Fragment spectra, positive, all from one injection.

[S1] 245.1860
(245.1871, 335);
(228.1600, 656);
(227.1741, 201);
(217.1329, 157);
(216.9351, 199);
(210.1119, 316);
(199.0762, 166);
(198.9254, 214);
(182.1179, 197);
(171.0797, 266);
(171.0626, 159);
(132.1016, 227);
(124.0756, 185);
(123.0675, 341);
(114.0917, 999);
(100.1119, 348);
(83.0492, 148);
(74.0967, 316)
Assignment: Likely formula C12H24N2O3 ([M+H]+, ion C12H25N2O3+). Elutes at 1.4 min.
Structure candidates for C12H24N2O3 [M+H]+, most likely first: N-(6-aminohexanoyl)-6-aminohexanoic acid, NCCCCCC(=O)NCCCCCC(=O)O: 0.17; none of these: 0.83
Peaks: 245.1871 precursor; 228.1600 C12H22NO3+ (NH3 lost); 182.1179 C10H16NO2+ (C2H9NO lost); 132.1016 C6H14NO2+; 124.0756 C7H10NO+; 123.0675 C7H9NO+•; 114.0917 C6H12NO+; 100.1119 C6H14N+; 83.0492 C5H7O+; 74.0967 C4H12N+

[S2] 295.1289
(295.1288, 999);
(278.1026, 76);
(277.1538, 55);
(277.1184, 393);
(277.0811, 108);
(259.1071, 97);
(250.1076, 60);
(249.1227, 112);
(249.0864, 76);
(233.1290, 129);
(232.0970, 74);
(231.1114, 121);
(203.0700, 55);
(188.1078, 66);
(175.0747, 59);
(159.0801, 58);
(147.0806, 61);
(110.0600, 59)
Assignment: Ion formula C14H19N2O5+; adduct and structure open. Elutes at 1.4 min.
Peaks: 295.1288 precursor; 278.1026 C14H16NO5+ (NH3 lost); 277.1184 C14H17N2O4+ (H2O lost); 250.1076 C13H16NO4+ (CH3NO lost); 233.1290 C13H17N2O2+ (CH2O3 lost); 232.0970 C13H14NO3+ (CH5NO2 lost); 203.0700 C12H11O3+ (C2H8N2O2 lost); 188.1078 C12H14NO+; 159.0801 C11H11O+; 147.0806 C10H11O+; 110.0600 C6H8NO+

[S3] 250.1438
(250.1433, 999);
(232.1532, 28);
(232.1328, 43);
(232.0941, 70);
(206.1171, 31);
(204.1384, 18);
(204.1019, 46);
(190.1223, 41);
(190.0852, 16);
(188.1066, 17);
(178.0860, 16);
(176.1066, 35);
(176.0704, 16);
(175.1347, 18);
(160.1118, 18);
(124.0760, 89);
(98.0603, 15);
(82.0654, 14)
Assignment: Ion formula C14H20NO3+; adduct and structure open. Elutes at 1.5 min.
Peaks: 250.1433 precursor; 204.1384 C13H18NO+ (CH2O2 lost); 204.1019 C12H14NO2+ (C2H6O lost); 190.1223 C12H16NO+ (C2H4O2 lost); 188.1066 C12H14NO+ (C2H6O2 lost); 178.0860 C10H12NO2+ (C4H8O lost); 176.1066 C11H14NO+ (C3H6O2 lost); 176.0704 C10H10NO2+ (C4H10O lost); 160.1118 C11H14N+ (C3H6O3 lost); 124.0760 C7H10NO+; 98.0603 C5H8NO+; 82.0654 C5H8N+

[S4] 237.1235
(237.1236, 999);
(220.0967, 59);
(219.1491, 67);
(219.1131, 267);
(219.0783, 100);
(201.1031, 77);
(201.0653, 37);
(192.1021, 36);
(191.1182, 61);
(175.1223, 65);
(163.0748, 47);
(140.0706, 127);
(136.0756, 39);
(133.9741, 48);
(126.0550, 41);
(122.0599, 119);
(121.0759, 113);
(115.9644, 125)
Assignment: Ion formula C12H17N2O3+; adduct and structure open. Elutes at 1.5 min.
Peaks: 237.1236 precursor; 220.0967 C12H14NO3+ (NH3 lost); 219.1131 C12H15N2O2+ (H2O lost); 201.1031 C12H13N2O+ (2 H2O lost); 192.1021 C11H14NO2+ (CH3NO lost); 191.1182 C11H15N2O+ (CH2O2 lost); 140.0706 C7H10NO2+ (C5H7NO lost); 136.0756 C8H10NO+; 126.0550 C6H8NO2+; 122.0599 C7H8NO+; 121.0759 C7H9N2+

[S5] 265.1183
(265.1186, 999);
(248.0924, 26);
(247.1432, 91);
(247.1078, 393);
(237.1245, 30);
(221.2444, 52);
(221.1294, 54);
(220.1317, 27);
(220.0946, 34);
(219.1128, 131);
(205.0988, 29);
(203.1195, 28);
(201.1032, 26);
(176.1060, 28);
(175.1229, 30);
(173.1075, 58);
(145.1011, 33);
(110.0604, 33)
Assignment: Ion formula C13H17N2O4+; adduct and structure open. Elutes at 1.5 min.
Peaks: 265.1186 precursor; 248.0924 C13H14NO4+ (NH3 lost); 247.1078 C13H15N2O3+ (H2O lost); 237.1245 C12H17N2O3+ (CO lost); 221.1294 C12H17N2O2+ (CO2 lost); 219.1128 C12H15N2O2+ (CH2O2 lost); 201.1032 C12H13N2O+ (CH2O2 + H2O lost); 175.1229 C11H15N2+ (C2H2O4 lost); 173.1075 C11H13N2+ (C2H4O4 lost); 145.1011 C11H13+; 110.0604 C6H8NO+

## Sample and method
Source given for the study: environmental samples
Acquired on: Q Exactive
Study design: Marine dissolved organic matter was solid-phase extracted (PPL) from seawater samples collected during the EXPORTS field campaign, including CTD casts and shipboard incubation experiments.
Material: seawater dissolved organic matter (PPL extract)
Setting: shipboard incubation experiment
Method: LC-MS/MS positive mode, Q Exactive
Data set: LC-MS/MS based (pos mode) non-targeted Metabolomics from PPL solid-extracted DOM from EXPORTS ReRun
